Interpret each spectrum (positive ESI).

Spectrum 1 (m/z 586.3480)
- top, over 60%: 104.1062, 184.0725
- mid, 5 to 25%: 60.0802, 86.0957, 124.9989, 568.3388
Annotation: Lipid PC 22:4 (C30H52NO8P, [M+H]+); chains and positions are not fixed. Retention 760 s.
Annotated peaks: 60.0802: C3H10N+; 86.0957: C5H12N+; 104.1062: C5H14NO+; 124.9989: C2H6O4P+; 184.0725: C5H15NO4P+

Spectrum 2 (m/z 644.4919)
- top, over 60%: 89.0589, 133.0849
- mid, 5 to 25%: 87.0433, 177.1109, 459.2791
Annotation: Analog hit: Polidocanol | CCCCCCCCCCCCOCCOCCOCCOCCOCCOCCOCCOCCOCCO | [M+NH4]+ | delta +44.0262 | +C2H4O. (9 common, 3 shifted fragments) That gives C32H66O11 ([M+NH4]+). Treat the relationship as a lead only. Retention 786 s.
Annotated peaks: 87.0433: C4H7O2+; 89.0589: C4H9O2+; 133.0849: C6H13O3+; 177.1109: C8H17O4+

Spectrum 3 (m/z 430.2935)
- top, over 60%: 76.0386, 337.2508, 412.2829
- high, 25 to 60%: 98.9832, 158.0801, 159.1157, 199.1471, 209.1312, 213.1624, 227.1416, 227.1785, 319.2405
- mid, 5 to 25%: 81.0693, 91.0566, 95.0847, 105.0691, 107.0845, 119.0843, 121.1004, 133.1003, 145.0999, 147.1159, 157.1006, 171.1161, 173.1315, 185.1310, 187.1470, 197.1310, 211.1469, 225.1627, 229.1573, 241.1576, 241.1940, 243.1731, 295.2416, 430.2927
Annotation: C26H43NO6, seen as [M+H-2H2O]+. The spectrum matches glycocholic acid, C12CC(O)CCC1(C)C1CC(O)C3(C)C(C(C)CCC(=O)NCC(=O)O)CCC3C1C(O)C2 (MSI level 2). (Lipids and lipid-like molecules > Steroids and steroid derivatives). Retention 758 s.
Annotated peaks: 76.0386: C2H6NO2+; 81.0693: C6H9+; 95.0847: C7H11+; 105.0691: C8H9+; 107.0845: C8H11+; 119.0843: C9H11+; 121.1004: C9H13+; 133.1003: C10H13+; 145.0999: C11H13+; 147.1159: C11H15+; 157.1006: C12H13+; 158.0801: C7H12NO3+ (piece *C(C)CCC(=O)NCC(=O)O); 159.1157: C12H15+; 171.1161: C13H15+; 173.1315: C13H17+; 185.1310: C14H17+; 187.1470: C14H19+; 197.1310: C15H17+; 199.1471: C15H19+; 209.1312: C16H17+; 211.1469: C16H19+; 213.1624: C16H21+; 225.1627: C17H21+; 227.1416: C16H19O+; 227.1785: C17H23+; 229.1573: C16H21O+; 241.1576: C17H21O+; 241.1940: C18H25+; 243.1731: C17H23O+; 319.2405: C24H31+; 337.2508: C24H33O+ (loss of C2H7NO3); 430.2927: precursor

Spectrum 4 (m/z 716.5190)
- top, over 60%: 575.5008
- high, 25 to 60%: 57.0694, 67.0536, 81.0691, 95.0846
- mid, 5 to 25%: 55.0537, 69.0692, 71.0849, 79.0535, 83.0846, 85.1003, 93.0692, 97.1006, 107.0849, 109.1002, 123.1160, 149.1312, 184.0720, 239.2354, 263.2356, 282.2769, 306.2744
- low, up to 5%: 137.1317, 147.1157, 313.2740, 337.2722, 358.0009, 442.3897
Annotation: The ion is C39H75NO8P+. Likely class: Glycerophospholipids. Retention 772 s.
Annotated peaks: 55.0537: C4H7+; 57.0694: C4H9+; 67.0536: C5H7+; 69.0692: C5H9+; 71.0849: C5H11+; 79.0535: C6H7+; 81.0691: C6H9+; 83.0846: C6H11+; 85.1003: C6H13+; 93.0692: C7H9+; 95.0846: C7H11+; 97.1006: C7H13+; 107.0849: C8H11+; 109.1002: C8H13+; 123.1160: C9H15+; 137.1317: C10H17+; 147.1157: C11H15+; 149.1312: C11H17+; 184.0720: C5H15NO4P+; 239.2354: C16H31O+; 263.2356: C18H31O+; 282.2769: C18H36NO+; 337.2722: C21H37O3+; 575.5008: C37H67O4+

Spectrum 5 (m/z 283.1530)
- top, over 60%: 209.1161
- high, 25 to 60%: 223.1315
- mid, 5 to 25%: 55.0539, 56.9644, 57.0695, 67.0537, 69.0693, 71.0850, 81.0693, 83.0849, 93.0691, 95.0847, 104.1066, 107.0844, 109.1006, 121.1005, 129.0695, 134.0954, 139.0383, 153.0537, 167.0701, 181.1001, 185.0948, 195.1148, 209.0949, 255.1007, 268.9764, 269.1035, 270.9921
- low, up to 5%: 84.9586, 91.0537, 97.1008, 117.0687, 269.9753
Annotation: C15H23O5+; most likely C15H22O5 as [M+H]+. No structure assigned. Retention 761 s.
Candidates for C15H22O5 [M+H]+, with the chance of each: 0.16 CCCCCc1cc(C(=O)OC)c(CCC(=O)OC)o1; 0.84 none of these
Annotated peaks: 55.0539: C4H7+; 57.0695: C4H9+; 67.0537: C5H7+; 69.0693: C5H9+; 71.0850: C5H11+; 81.0693: C6H9+; 83.0849: C6H11+; 91.0537: C7H7+; 93.0691: C7H9+; 95.0847: C7H11+; 97.1008: C7H13+; 107.0844: C8H11+; 109.1006: C8H13+; 117.0687: C9H9+; 121.1005: C9H13+; 129.0695: C10H9+; 139.0383: C7H7O3+; 153.0537: C8H9O3+; 181.1001: C14H13+; 185.0948: C13H13O+ (loss of C2H10O4); 209.1161: C12H17O3+ (loss of C3H6O2); 223.1315: C13H19O3+ (loss of C2H4O2)

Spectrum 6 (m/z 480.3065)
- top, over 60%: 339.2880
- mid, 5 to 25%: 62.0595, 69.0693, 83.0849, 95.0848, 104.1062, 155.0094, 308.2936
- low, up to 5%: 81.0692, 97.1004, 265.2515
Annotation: Fragments are those of a lysophosphatidylethanolamine. Mass fits LPE 18:1, C23H46NO7P, as [M+H]+. The chain is known only by its carbons and double bonds. Retention 798 s.
Annotated peaks: 62.0595: C2H8NO+; 69.0693: C5H9+; 81.0692: C6H9+; 83.0849: C6H11+; 95.0848: C7H11+; 97.1004: C7H13+; 155.0094: C3H8O5P+; 265.2515: C18H33O+

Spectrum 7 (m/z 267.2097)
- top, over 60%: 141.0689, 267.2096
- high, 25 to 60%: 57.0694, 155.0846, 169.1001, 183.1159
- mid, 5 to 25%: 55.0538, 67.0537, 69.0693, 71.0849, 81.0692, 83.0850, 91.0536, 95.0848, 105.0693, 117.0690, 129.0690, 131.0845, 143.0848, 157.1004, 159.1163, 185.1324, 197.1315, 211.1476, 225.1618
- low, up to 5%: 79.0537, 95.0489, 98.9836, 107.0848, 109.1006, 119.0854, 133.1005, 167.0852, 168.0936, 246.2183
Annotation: The ion is C20H27+. Retention 772 s.
Annotated peaks: 55.0538: C4H7+; 57.0694: C4H9+; 67.0537: C5H7+; 69.0693: C5H9+; 71.0849: C5H11+; 79.0537: C6H7+; 81.0692: C6H9+; 83.0850: C6H11+; 91.0536: C7H7+; 95.0848: C7H11+; 105.0693: C8H9+; 107.0848: C8H11+; 109.1006: C8H13+; 117.0690: C9H9+; 119.0854: C9H11+; 129.0690: C10H9+; 131.0845: C10H11+; 133.1005: C10H13+; 141.0689: C11H9+; 143.0848: C11H11+; 155.0846: C12H11+; 157.1004: C12H13+; 159.1163: C12H15+; 167.0852: C13H11+; 169.1001: C13H13+ (loss of C7H14); 183.1159: C14H15+ (loss of C6H12); 197.1315: C15H17+ (loss of C5H10); 225.1618: C17H21+ (loss of C3H6); 267.2096: precursor

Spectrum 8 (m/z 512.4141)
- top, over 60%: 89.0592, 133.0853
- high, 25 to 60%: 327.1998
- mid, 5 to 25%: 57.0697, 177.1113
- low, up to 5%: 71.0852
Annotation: C26H58NO8+; most likely C26H54O8 as [M+NH4]+. No structure assigned. Likely class: Organooxygen compounds. Retention 787 s.
Candidates for C26H54O8 [M+NH4]+, with the chance of each: 0.30 Dodecylheptaglycol, CCCCCCCCCCCCOCCOCCOCCOCCOCCOCCOCCO; 0.05 CCCCCCCCCCC(C)OCCOCCOCCOCCOCCOCCOCCO (in silico); 0.65 none of these
Annotated peaks: 57.0697: C4H9+; 71.0852: C5H11+; 89.0592: C4H9O2+; 133.0853: C6H13O3+; 177.1113: C8H17O4+; 327.1998: C14H31O8+

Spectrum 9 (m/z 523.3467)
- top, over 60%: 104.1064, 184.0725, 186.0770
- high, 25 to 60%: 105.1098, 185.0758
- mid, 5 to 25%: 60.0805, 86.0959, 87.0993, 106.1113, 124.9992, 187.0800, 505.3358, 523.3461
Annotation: Formula C25H51N2O7P ([M+H]+), rings plus double bonds: 2. No structure assigned. Retention 784 s.
Annotated peaks: 60.0805: C3H10N+; 86.0959: C5H12N+; 104.1064: C5H14NO+; 124.9992: C2H6O4P+; 184.0725: C5H15NO4P+; 186.0770: C11H10N2O+•; 505.3358: C25H50N2O6P+ (loss of H2O); 523.3461: precursor

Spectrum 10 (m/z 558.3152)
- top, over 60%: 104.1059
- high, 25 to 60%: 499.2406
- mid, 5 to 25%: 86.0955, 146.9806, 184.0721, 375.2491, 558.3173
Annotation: C26H50NNaO8P+; most likely C26H50NO8P as [M+Na]+. No structure assigned. Likely class: Glycerophospholipids. Retention 758 s.
Annotated peaks: 86.0955: C5H12N+; 104.1059: C5H14NO+; 146.9806: C2H5NaO4P+; 375.2491: C23H35O4+; 499.2406: C23H41NaO8P+ (loss of C3H9N); 558.3173: precursor

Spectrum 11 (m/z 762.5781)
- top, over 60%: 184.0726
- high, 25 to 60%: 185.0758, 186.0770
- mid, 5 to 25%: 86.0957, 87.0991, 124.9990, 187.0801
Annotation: Unassigned. Retention 763 s.

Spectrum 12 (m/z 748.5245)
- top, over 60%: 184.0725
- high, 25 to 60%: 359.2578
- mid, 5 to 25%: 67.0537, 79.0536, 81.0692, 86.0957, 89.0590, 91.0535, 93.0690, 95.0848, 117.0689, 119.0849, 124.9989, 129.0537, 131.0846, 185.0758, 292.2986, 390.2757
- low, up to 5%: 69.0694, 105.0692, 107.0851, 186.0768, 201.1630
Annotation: The ion is C43H75NO7P+. Likely class: Glycerophospholipids. Retention 777 s.
Annotated peaks: 67.0537: C5H7+; 69.0694: C5H9+; 79.0536: C6H7+; 81.0692: C6H9+; 86.0957: C5H12N+; 91.0535: C7H7+; 93.0690: C7H9+; 95.0848: C7H11+; 105.0692: C8H9+; 107.0851: C8H11+; 117.0689: C9H9+; 119.0849: C9H11+; 124.9989: C2H6O4P+; 129.0537: C6H9O3+; 131.0846: C10H11+; 184.0725: C5H15NO4P+; 201.1630: C15H21+; 292.2986: C20H38N+; 359.2578: C26H33N+•; 390.2757: C27H36NO+

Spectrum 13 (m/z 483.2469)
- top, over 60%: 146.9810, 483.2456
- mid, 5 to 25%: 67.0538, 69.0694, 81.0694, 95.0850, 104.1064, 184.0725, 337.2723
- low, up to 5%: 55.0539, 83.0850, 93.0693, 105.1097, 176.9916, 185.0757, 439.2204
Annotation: The ion is C23H41NaO7P+. Another ion of the same compound would help confirm this. Retention 784 s.
Annotated peaks: 55.0539: C4H7+; 67.0538: C5H7+; 69.0694: C5H9+; 81.0694: C6H9+; 83.0850: C6H11+; 93.0693: C7H9+; 95.0850: C7H11+; 146.9810: C2H5NaO4P+; 176.9916: C3H7NaO5P+; 184.0725: C9H12O4+•; 483.2456: precursor

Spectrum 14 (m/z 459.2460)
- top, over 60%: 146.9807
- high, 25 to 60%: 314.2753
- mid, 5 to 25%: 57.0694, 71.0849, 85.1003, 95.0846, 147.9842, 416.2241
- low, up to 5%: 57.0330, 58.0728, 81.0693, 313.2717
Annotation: The ion is C21H41NaO7P+. Another ion of the same compound would help confirm this. Retention 793 s.
Annotated peaks: 57.0330: C3H5O+; 57.0694: C4H9+; 71.0849: C5H11+; 81.0693: C6H9+; 85.1003: C6H13+; 95.0846: C7H11+; 146.9807: C2H5NaO4P+; 313.2717: C19H37O3+

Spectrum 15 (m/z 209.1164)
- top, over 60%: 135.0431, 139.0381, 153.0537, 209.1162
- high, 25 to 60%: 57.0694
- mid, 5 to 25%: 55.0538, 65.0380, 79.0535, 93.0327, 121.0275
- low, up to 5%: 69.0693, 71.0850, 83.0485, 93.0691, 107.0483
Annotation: The ion is C12H17O3+. Retention 760 s.
Annotated peaks: 55.0538: C4H7+; 57.0694: C4H9+; 65.0380: C5H5+; 69.0693: C5H9+; 71.0850: C5H11+; 79.0535: C6H7+; 83.0485: C5H7O+; 93.0327: C6H5O+; 93.0691: C7H9+; 107.0483: C7H7O+; 121.0275: C7H5O2+ (loss of C5H12O); 135.0431: C8H7O2+ (loss of C4H10O); 139.0381: C7H7O3+ (loss of C5H10); 153.0537: C8H9O3+ (loss of C4H8); 209.1162: precursor

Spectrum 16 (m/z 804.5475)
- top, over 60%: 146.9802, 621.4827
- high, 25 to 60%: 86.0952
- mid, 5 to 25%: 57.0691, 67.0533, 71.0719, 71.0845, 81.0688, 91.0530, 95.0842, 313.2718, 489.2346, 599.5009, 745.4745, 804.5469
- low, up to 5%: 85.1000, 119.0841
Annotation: C44H80NNaO8P+; most likely C44H80NO8P as [M+Na]+. No structure assigned. Likely class: Glycerophospholipids. Retention 759 s.
Annotated peaks: 57.0691: C4H9+; 67.0533: C5H7+; 71.0845: C5H11+; 81.0688: C6H9+; 85.1000: C6H13+; 86.0952: C5H12N+; 91.0530: C7H7+; 95.0842: C7H11+; 119.0841: C9H11+; 146.9802: C2H5NaO4P+; 313.2718: C19H37O3+; 489.2346: C25H39NaO6P+; 745.4745: C41H71NaO8P+ (loss of C3H9N); 804.5469: precursor

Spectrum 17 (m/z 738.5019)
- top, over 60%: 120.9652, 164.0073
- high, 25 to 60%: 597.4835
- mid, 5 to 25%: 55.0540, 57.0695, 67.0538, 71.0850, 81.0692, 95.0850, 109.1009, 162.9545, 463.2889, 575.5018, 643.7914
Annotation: C39H74NNaO8P+; most likely C39H74NO8P as [M+Na]+. No structure assigned. Likely class: Glycerophospholipids. Retention 778 s.
Annotated peaks: 55.0540: C4H7+; 57.0695: C4H9+; 67.0538: C5H7+; 71.0850: C5H11+; 81.0692: C6H9+; 95.0850: C7H11+; 109.1009: C8H13+; 164.0073: C2H8NNaO4P+

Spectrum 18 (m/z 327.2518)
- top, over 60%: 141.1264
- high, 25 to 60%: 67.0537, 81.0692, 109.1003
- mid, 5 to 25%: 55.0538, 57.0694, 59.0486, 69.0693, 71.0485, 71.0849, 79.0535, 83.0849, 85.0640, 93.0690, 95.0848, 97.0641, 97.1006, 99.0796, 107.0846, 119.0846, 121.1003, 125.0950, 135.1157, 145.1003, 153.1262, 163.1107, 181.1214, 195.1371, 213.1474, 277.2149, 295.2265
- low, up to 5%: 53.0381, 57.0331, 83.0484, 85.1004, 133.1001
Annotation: The ion is C19H35O4+. Retention 766 s.
Annotated peaks: 53.0381: C4H5+; 55.0538: C4H7+; 57.0331: C3H5O+; 57.0694: C4H9+; 59.0486: C3H7O+; 67.0537: C5H7+; 69.0693: C5H9+; 71.0485: C4H7O+; 71.0849: C5H11+; 79.0535: C6H7+; 81.0692: C6H9+; 83.0484: C5H7O+; 83.0849: C6H11+; 85.0640: C5H9O+; 85.1004: C6H13+; 93.0690: C7H9+; 95.0848: C7H11+; 97.0641: C6H9O+; 97.1006: C7H13+; 99.0796: C6H11O+; 107.0846: C8H11+; 109.1003: C8H13+; 119.0846: C9H11+; 121.1003: C9H13+; 125.0950: C8H13O+; 133.1001: C10H13+; 135.1157: C10H15+; 141.1264: C9H17O+; 145.1003: C11H13+; 153.1262: C10H17O+; 163.1107: C11H15O+; 181.1214: C11H17O2+; 195.1371: C12H19O2+; 213.1474: C12H21O3+; 277.2149: C18H29O2+ (loss of CH6O2)

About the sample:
Organism: Homo sapiens
Instrument: Orbitrap Fusion Lumos
Sample: extract: cold ethanol protein precipitation; material: plasma (NIST RM 8231 suite); group: suite 3 material B; method: C18 HSS T3, positive mode
Data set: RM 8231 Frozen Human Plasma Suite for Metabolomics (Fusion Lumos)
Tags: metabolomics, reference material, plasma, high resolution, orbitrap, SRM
